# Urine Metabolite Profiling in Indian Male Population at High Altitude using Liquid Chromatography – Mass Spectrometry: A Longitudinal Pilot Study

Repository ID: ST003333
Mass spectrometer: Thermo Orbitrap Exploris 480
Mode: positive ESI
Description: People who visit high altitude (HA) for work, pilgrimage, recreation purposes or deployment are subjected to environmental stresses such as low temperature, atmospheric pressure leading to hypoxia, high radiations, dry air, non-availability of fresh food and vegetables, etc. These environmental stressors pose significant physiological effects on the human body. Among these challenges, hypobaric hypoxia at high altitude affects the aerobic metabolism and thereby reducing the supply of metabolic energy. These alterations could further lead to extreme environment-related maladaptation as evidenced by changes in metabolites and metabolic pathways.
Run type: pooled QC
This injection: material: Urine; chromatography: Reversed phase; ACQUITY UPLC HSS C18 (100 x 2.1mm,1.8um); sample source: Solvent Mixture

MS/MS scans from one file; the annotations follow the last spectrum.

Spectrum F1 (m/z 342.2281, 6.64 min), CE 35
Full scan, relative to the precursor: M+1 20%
342.228 100 C18H32NO5+ precursor
85.028 82 C4H5O2+
163.112 75 C11H15O+ (C7H17NO4 lost)
181.122 50 C11H17O2+ (C7H15NO3 lost)
60.081 44 C3H10N+
135.117 41 C10H15+
57.034 40 C3H5O+
121.101 33 C9H13+
95.086 29 C7H11+
81.070 23 C6H9+
145.101 23 C11H13+ (C7H19NO5 lost)
139.112 22 C9H15O+
107.086 20 C8H11+
153.128 17 C10H17O+ (C8H15NO4 lost)
144.102 15 C7H14NO2+ (C11H18O3 lost)
183.113 14
155.118 12
93.070 12 C7H9+
109.065 11 C7H9O+
137.133 10 C10H17+
164.115 9
149.133 7 C11H17+ (C7H15NO5 lost)
119.086 7 C9H11+
125.096 7 C8H13O+
130.050 6 C5H8NO3+
105.070 6 C8H9+
85.065 5 C5H9O+
123.080 5 C8H11O+
71.049 4 C4H7O+
109.101 4 C8H13+
182.126 4
179.107 4 C11H15O2+ (C7H17NO3 lost)
136.120 4
79.054 4 C6H7+
67.054 4 C5H7+
97.065 4 C6H9O+
Spectrum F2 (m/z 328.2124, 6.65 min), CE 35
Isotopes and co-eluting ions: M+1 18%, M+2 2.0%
125.096 100 C8H13O+
328.212 82 C17H30NO5+ precursor
85.028 24 C4H5O2+
60.081 17 C3H10N+
107.086 15 C8H11+
81.070 14 C6H9+
126.100 8
93.070 7 C7H9+
269.138 7 C14H21O5+ (C3H9N lost)
123.081 7 C8H11O+
167.107 6 C10H15O2+ (C7H15NO3 lost)
111.080 6 C7H11O+
121.101 5 C9H13+
144.102 4 C7H14NO2+ (C10H16O3 lost)
149.096 4
235.134 4
253.144 4
217.122 3
145.050 3
79.054 3
251.128 3
135.117 2
Spectrum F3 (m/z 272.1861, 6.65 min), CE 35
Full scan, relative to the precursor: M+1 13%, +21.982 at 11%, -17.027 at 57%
85.028 100 C4H5O2+ (C10H21NO2 lost)
213.113 23 C11H17O4+ (C3H9N lost)
173.133 17 C13H17+ (CH9NO4 lost)
111.081 16 C7H11O+ (C7H15NO3 lost)
130.050 13 C5H8NO3+ (C9H18O lost)
272.186 13 C14H26NO4+ precursor
97.101 11 C7H13+ (C7H13NO4 lost)
131.045 10
125.096 10 C8H13O+ (C6H13NO3 lost)
81.070 9 C6H9+ (C8H17NO4 lost)
95.086 9 C7H11+ (C7H15NO4 lost)
191.143 8 C13H19O+ (CH7NO3 lost)
131.053 8
129.091 7 C7H13O2+ (C7H13NO2 lost)
209.154 7 C13H21O2+ (CH5NO2 lost)
147.076 6
107.086 6 C8H11+ (C6H15NO4 lost)
237.149 6 C14H21O3+ (H2O + NH3 lost)
67.054 6 C5H7+
219.138 6 C14H19O2+ (2 H2O + NH3 lost)
149.133 5 C11H17+ (C3H9NO4 lost)
60.081 5 C3H10N+
55.054 5 C4H7+
201.128 5 C14H17O+ (H9NO3 lost)
215.128 5 C11H19O4+ (C3H7N lost)
93.070 5 C7H9+ (C7H17NO4 lost)
159.117 4 C12H15+ (C2H11NO4 lost)
129.066 4
119.086 4 C9H11+ (C5H15NO4 lost)
83.086 4
71.049 4
148.080 4
126.100 4
130.070 3
131.086 3
191.107 3
Spectrum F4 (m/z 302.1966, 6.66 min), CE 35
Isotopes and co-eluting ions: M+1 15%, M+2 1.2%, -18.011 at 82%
302.197 100 C15H28NO5+ precursor
85.028 80 C4H5O2+
99.081 32 C6H11O+
60.081 27 C3H10N+
71.086 12 C5H11+
159.102 10 C8H15O3+ (C7H13NO2 lost)
257.129 10
243.123 9 C12H19O5+ (C3H9N lost)
119.086 8 C9H11+ (C6H17NO5 lost)
144.102 8 C7H14NO2+ (C8H14O3 lost)
145.050 6 C6H9O4+ (C9H19NO lost)
141.091 5 C8H13O2+ (C7H15NO3 lost)
174.055 5
285.124 5
221.154 5 C14H21O2+ (CH7NO3 lost)
203.143 4 C14H19O+ (CH9NO4 lost)
132.102 4 C6H14NO2+ (C9H14O3 lost)
146.060 4 C9H8NO+ (C6H20O4 lost)
180.102 4
173.071 4
86.032 4
285.087 3
97.101 3
161.133 3
55.054 2
107.086 2
185.133 2
244.126 2
100.084 2
95.086 2
185.071 2
Spectrum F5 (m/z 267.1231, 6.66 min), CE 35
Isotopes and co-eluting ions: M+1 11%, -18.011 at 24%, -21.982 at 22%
207.102 100 C12H15O3+ (C2H4O2 lost)
203.107 84 C13H15O2+ (CH2O2 + H2O lost)
165.055 69 C9H9O3+ (C5H10O2 lost)
149.096 59 C10H13O+ (C4H6O4 lost)
101.023 39 C4H5O3+ (C10H14O2 lost)
231.102 37 C14H15O3+ (2 H2O lost)
119.086 35 C9H11+ (C5H8O5 lost)
221.118 35 C13H17O3+ (CH2O2 lost)
189.091 33 C12H13O2+ (C2H6O3 lost)
267.123 30 C14H19O5+ precursor
134.097 27
193.050 24 C10H9O4+ (C4H10O lost)
249.112 20 C14H17O4+ (H2O lost)
211.060 18 C10H11O5+ (C4H8 lost)
55.018 16 C3H3O+
208.105 15
197.129 14
107.086 12 C8H11+ (C6H8O5 lost)
153.055 11 C8H9O3+ (C6H10O2 lost)
162.092 10
161.096 10 C11H13O+ (C3H6O4 lost)
204.110 10
185.096 10 C13H13O+ (CH6O4 lost)
147.081 10 C10H11O+ (C4H8O4 lost)
163.112 10 C11H15O+ (C3H4O4 lost)
175.112 9 C12H15O+ (C2H4O4 lost)
222.121 8
166.058 8
95.086 8 C7H11+ (C7H8O5 lost)
130.050 8
232.105 8
145.101 7 C11H13+ (C3H6O5 lost)
150.100 7
165.091 7 C10H13O2+ (C4H6O3 lost)
121.101 7 C9H13+ (C5H6O5 lost)
205.123 6 C13H17O2+ (CH2O3 lost)
Spectrum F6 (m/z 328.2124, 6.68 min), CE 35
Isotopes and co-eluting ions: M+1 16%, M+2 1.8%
328.212 100 C17H30NO5+ precursor
125.096 96 C8H13O+
85.028 40 C4H5O2+
107.086 26 C8H11+
60.081 21 C3H10N+
81.070 19 C6H9+
67.054 11 C5H7+
269.138 11 C14H21O5+ (C3H9N lost)
97.101 11 C7H13+
167.107 10 C10H15O2+ (C7H15NO3 lost)
126.100 9
144.102 7 C7H14NO2+ (C10H16O3 lost)
79.054 6 C6H7+
145.050 6 C6H9O4+ (C11H21NO lost)
123.081 5 C8H11O+
149.096 5 C10H13O+ (C7H17NO4 lost)
57.034 5 C3H5O+
121.101 5 C9H13+
135.117 4
251.128 3
93.070 3
55.054 3
185.118 2
197.081 2
Spectrum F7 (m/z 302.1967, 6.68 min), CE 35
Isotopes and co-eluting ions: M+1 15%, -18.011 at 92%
302.197 100 C15H28NO5+ precursor
85.028 57 C4H5O2+
60.081 25 C3H10N+
99.081 17 C6H11O+
97.101 11 C7H13+
243.123 11 C12H19O5+ (C3H9N lost)
203.143 10 C14H19O+ (CH9NO4 lost)
185.071 10
83.086 10 C6H11+
221.154 10 C14H21O2+ (CH7NO3 lost)
132.102 8 C6H14NO2+ (C9H14O3 lost)
256.097 8
71.086 7 C5H11+
161.132 7 C12H17+ (C3H11NO5 lost)
256.116 7
55.054 7 C4H7+
125.096 7 C8H13O+ (C7H15NO4 lost)
144.102 7 C7H14NO2+ (C8H14O3 lost)
119.086 6 C9H11+ (C6H17NO5 lost)
242.212 6
107.086 4 C8H11+ (C7H17NO5 lost)
145.050 4 C6H9O4+ (C9H19NO lost)
257.129 4
141.091 4 C8H13O2+ (C7H15NO3 lost)
159.102 4 C8H15O3+ (C7H13NO2 lost)
185.133 4 C14H17+ (CH11NO5 lost)
175.148 3 C13H19+ (C2H9NO5 lost)
86.032 3
146.060 3 C9H8NO+ (C6H20O4 lost)
178.108 3 C7H16NO4+ (C8H12O lost)
133.101 3 C10H13+ (C5H15NO5 lost)
95.086 3 C7H11+
175.112 3 C12H15O+ (C3H13NO4 lost)
81.070 2 C6H9+
159.117 2 C12H15+ (C3H13NO5 lost)
285.123 2
Spectrum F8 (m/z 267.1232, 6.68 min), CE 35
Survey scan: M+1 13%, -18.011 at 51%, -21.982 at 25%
207.102 100 C12H15O3+ (C2H4O2 lost)
134.096 64
98.021 59
203.107 50 C13H15O2+ (CH2O2 + H2O lost)
165.055 45 C9H9O3+ (C5H10O2 lost)
170.060 40
149.096 35 C10H13O+ (C4H6O4 lost)
162.091 35
147.117 34 C11H15+ (C3H4O5 lost)
119.086 33 C9H11+ (C5H8O5 lost)
221.117 32 C13H17O3+ (CH2O2 lost)
267.122 29 C14H19O5+ precursor
192.042 27 C10H8O4+•
231.101 25 C14H15O3+ (2 H2O lost)
193.123 23 C12H17O2+ (C2H2O3 lost)
189.091 23 C12H13O2+ (C2H6O3 lost)
101.023 20 C4H5O3+ (C10H14O2 lost)
197.128 19
161.107 18
249.113 17 C14H17O4+ (H2O lost)
209.117 17 C12H17O3+ (C2H2O2 lost)
208.106 15
105.070 15 C8H9+ (C6H10O5 lost)
130.050 15
121.101 15 C9H13+ (C5H6O5 lost)
161.096 14 C11H13O+ (C3H6O4 lost)
123.081 14 C8H11O+ (C6H8O4 lost)
211.060 14 C10H11O5+ (C4H8 lost)
95.086 13 C7H11+ (C7H8O5 lost)
107.086 13 C8H11+ (C6H8O5 lost)
175.112 13 C12H15O+ (C2H4O4 lost)
136.062 13
147.081 13 C10H11O+ (C4H8O4 lost)
231.138 13
133.101 13 C10H13+ (C4H6O5 lost)
239.140 12
Spectrum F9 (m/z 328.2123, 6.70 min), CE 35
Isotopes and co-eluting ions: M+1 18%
328.212 100 C17H30NO5+ precursor
125.096 79 C8H13O+
85.028 52 C4H5O2+
107.086 41 C8H11+
60.081 30 C3H10N+
67.054 26 C5H7+
97.101 25 C7H13+
167.107 15 C10H15O2+ (C7H15NO3 lost)
81.070 14 C6H9+
149.096 11 C10H13O+ (C7H17NO4 lost)
57.034 10 C3H5O+
144.102 10 C7H14NO2+ (C10H16O3 lost)
121.101 9 C9H13+
79.054 8 C6H7+
251.128 8 C14H19O4+ (C3H11NO lost)
126.099 6
145.050 6 C6H9O4+ (C11H21NO lost)
269.139 6 C14H21O5+ (C3H9N lost)
55.054 5 C4H7+
108.089 4
123.080 3 C8H11O+
83.049 3
93.070 2
86.032 2
98.105 2
83.086 2
139.112 2
131.086 2
Spectrum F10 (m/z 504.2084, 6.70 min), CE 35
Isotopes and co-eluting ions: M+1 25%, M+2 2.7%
197.081 100 C10H13O4+
293.139 11 C16H21O5+
198.085 8
153.055 5 C8H9O3+
261.112 5 C15H17O4+
185.081 4
294.142 2
127.076 2
Spectrum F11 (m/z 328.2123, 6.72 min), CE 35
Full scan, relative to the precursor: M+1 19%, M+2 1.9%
328.212 100 C17H30NO5+ precursor
125.096 65 C8H13O+
85.028 54 C4H5O2+
167.107 39 C10H15O2+ (C7H15NO3 lost)
107.086 34 C8H11+
60.081 29 C3H10N+
67.054 21 C5H7+
97.101 17 C7H13+
149.096 11 C10H13O+ (C7H17NO4 lost)
57.034 10 C3H5O+
269.139 10 C14H21O5+ (C3H9N lost)
81.070 10 C6H9+
144.102 9 C7H14NO2+ (C10H16O3 lost)
121.101 8 C9H13+
79.054 7 C6H7+
251.128 7 C14H19O4+ (C3H11NO lost)
126.100 6
145.050 5 C6H9O4+ (C11H21NO lost)
55.054 5 C4H7+
108.089 4
168.110 4
139.112 3 C9H15O+ (C8H15NO4 lost)
173.045 2
185.117 2
123.080 2
83.049 2
213.076 2
131.034 1
69.070 1
270.143 1
105.070 1
68.058 1
Spectrum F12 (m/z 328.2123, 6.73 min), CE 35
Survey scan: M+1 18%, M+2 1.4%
328.212 100 C17H30NO5+ precursor
167.107 62 C10H15O2+ (C7H15NO3 lost)
125.096 48 C8H13O+
85.028 47 C4H5O2+
107.086 25 C8H11+
60.081 24 C3H10N+
97.101 15 C7H13+
67.054 15 C5H7+
269.139 10 C14H21O5+ (C3H9N lost)
149.096 9 C10H13O+ (C7H17NO4 lost)
121.101 7 C9H13+
144.102 7 C7H14NO2+ (C10H16O3 lost)
57.034 6 C3H5O+
81.070 6 C6H9+
168.110 6
251.127 5 C14H19O4+ (C3H11NO lost)
139.112 5 C9H15O+ (C8H15NO4 lost)
79.054 5 C6H7+
126.100 4
185.118 3 C10H17O3+ (C7H13NO2 lost)
55.054 3 C4H7+
108.089 3
83.049 2
145.050 2
270.142 2
103.039 2
93.070 2
131.086 2
123.081 2
86.032 2
69.070 1
95.086 1
213.076 1
59.049 1
Spectrum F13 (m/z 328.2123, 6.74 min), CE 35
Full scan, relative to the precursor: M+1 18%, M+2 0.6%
328.212 100 C17H30NO5+ precursor
125.096 63 C8H13O+
85.028 59 C4H5O2+
167.107 59 C10H15O2+ (C7H15NO3 lost)
60.081 28 C3H10N+
107.086 28 C8H11+
67.054 21 C5H7+
97.101 18 C7H13+
269.139 11 C14H21O5+ (C3H9N lost)
57.034 10 C3H5O+
144.102 10 C7H14NO2+ (C10H16O3 lost)
81.070 10 C6H9+
121.101 9 C9H13+
149.096 9 C10H13O+ (C7H17NO4 lost)
79.054 6 C6H7+
251.128 6 C14H19O4+ (C3H11NO lost)
126.099 5
145.049 5 C6H9O4+ (C11H21NO lost)
168.110 4
55.054 3 C4H7+
86.032 3
139.112 3 C9H15O+ (C8H15NO4 lost)
108.089 3
131.086 3 C10H11+ (C7H19NO5 lost)
270.142 2
185.118 2
123.081 2
83.086 2
83.049 2
93.070 2
252.131 2
95.085 2
122.104 1
173.045 1
135.117 1
Spectrum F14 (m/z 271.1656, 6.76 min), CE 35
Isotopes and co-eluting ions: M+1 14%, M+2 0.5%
130.050 100 C5H8NO3+ (C8H15NO lost)
147.077 47 C5H11N2O3+ (C8H12O lost)
125.096 30 C8H13O+ (C5H10N2O3 lost)
129.066 27 C5H9N2O2+ (C8H14O2 lost)
84.044 22 C4H6NO+ (C9H17NO3 lost)
97.101 20 C7H13+ (C6H10N2O4 lost)
101.071 19 C4H9N2O+ (C9H14O3 lost)
142.123 12 C8H16NO+ (C5H7NO3 lost)
55.054 10 C4H7+
83.060 8 C4H7N2+ (C9H16O4 lost)
131.053 6
83.086 5 C6H11+ (C7H12N2O4 lost)
271.166 4 C13H23N2O4+ precursor
148.080 3
254.139 3
126.100 3
69.034 2
Spectrum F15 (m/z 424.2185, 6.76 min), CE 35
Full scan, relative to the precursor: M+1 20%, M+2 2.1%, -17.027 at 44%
149.133 100 C11H17+
195.138 23 C12H19O2+
167.143 19 C11H19O+
177.127 17 C12H17O+
150.136 10
113.096 10 C7H13O+
141.018 9 C6H5O4+
121.102 7 C9H13+
93.070 7 C7H9+
107.086 7 C8H11+
111.044 7 C6H7O2+
159.117 6 C12H15+
81.070 6 C6H9+
99.081 6 C6H11O+
135.117 6 C10H15+
213.149 5 C12H21O3+
71.086 5 C5H11+
139.075 4 C8H11O2+
95.086 4
168.147 3
125.060 3
113.060 3
67.054 3
69.070 3
196.142 2
79.054 2
133.102 2
178.131 2
85.101 2
Spectrum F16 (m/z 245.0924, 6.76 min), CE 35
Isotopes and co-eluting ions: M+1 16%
170.060 100 C11H8NO+ (C2H5NO2 lost)
171.064 13
191.107 3
144.081 3
Spectrum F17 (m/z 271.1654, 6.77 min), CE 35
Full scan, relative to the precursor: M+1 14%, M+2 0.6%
130.050 100 C5H8NO3+ (C8H15NO lost)
147.077 45 C5H11N2O3+ (C8H12O lost)
125.096 26 C8H13O+ (C5H10N2O3 lost)
129.066 24 C5H9N2O2+ (C8H14O2 lost)
84.044 23 C4H6NO+ (C9H17NO3 lost)
97.101 20 C7H13+ (C6H10N2O4 lost)
101.071 19 C4H9N2O+ (C9H14O3 lost)
142.123 12 C8H16NO+ (C5H7NO3 lost)
55.054 10 C4H7+
83.060 7 C4H7N2+ (C9H16O4 lost)
271.165 6 C13H23N2O4+ precursor
131.053 5
83.086 4 C6H11+ (C7H12N2O4 lost)
148.080 3
254.139 3
126.099 3
Spectrum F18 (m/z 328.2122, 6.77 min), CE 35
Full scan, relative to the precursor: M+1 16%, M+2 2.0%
328.212 100 C17H30NO5+ precursor
85.028 60 C4H5O2+
125.096 60 C8H13O+
167.107 56 C10H15O2+ (C7H15NO3 lost)
107.086 29 C8H11+
67.054 25 C5H7+
60.081 23 C3H10N+
97.101 22 C7H13+
57.034 13 C3H5O+
81.070 12 C6H9+
269.138 11 C14H21O5+ (C3H9N lost)
79.054 9 C6H7+
149.096 9 C10H13O+ (C7H17NO4 lost)
144.102 8 C7H14NO2+ (C10H16O3 lost)
121.101 7 C9H13+
55.054 5 C4H7+
126.100 5
251.128 4 C14H19O4+ (C3H11NO lost)
145.050 4 C6H9O4+ (C11H21NO lost)
168.110 3
185.117 2 C10H17O3+ (C7H13NO2 lost)
83.049 2
252.131 2
123.080 2
169.102 2
270.141 2
150.100 2
131.086 2
93.070 2
122.105 2
161.147 2
88.029 2
200.117 2
131.034 2
139.126 2
127.022 2

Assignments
F1 (342.2281): Level 3: CAR 11:2;O | C18H31NO5 | [M+H]+. The places of the oxygens and of any double bond are not determined.
F2 (328.2124): Composition C17H30NO5+; not identified further.
F3 (272.1861): acylcarnitine; CAR 7:1; C14H25NO4; [M+H]+.
F4 (302.1966): Level 3: CAR 8:1;O | C15H27NO5 | [M+H]+.
F5 (267.1231): Ion formula probably C14H19O5+.
F6 (328.2124): Lipid: CAR 10:2;O (C17H29NO5, [M+H]+).
F7 (302.1967): Level 3: CAR 8:1;O | C15H27NO5 | [M+H]+.
F8 (267.1232): Composition C14H19O5+; not identified further.
F9 (328.2123): Level 3: CAR 10:2;O | C17H29NO5 | [M+H]+.
F10 (504.2084): C22H34NO12+; most likely C22H30O12 as [M+NH4]+. No structure assigned.
F11 (328.2123): Lipid: CAR 10:2;O (C17H29NO5, [M+H]+).
F12 (328.2123): acylcarnitine; CAR 10:2;O; C17H29NO5; [M+H]+.
F13 (328.2123): Lipid: CAR 10:2;O (C17H29NO5, [M+H]+).
F14 (271.1656): C13H23N2O4+; most likely C13H22N2O4 as [M+H]+. No structure assigned. Class: Carboxylic acids and derivatives.
F15 (424.2185): C18H34NO10+; most likely C18H30O10 as [M+NH4]+. No structure assigned.
F16 (245.0924): Ion formula probably C13H13N2O3+.
Possible structures for C13H12N2O3 [M+H]+ (probability): Indolyl-3-acryloylglycine, O=C(O)CNC(=O)C=Cc1c[nH]c2ccccc12 0.11 | not listed 0.89
F17 (271.1654): C13H23N2O4+; most likely C13H22N2O4 as [M+H]+. No structure assigned. Class: Carboxylic acids and derivatives.
F18 (328.2122): Fragments are those of a acylcarnitine. Mass fits CAR 10:2;O, C17H29NO5, as [M+H]+.
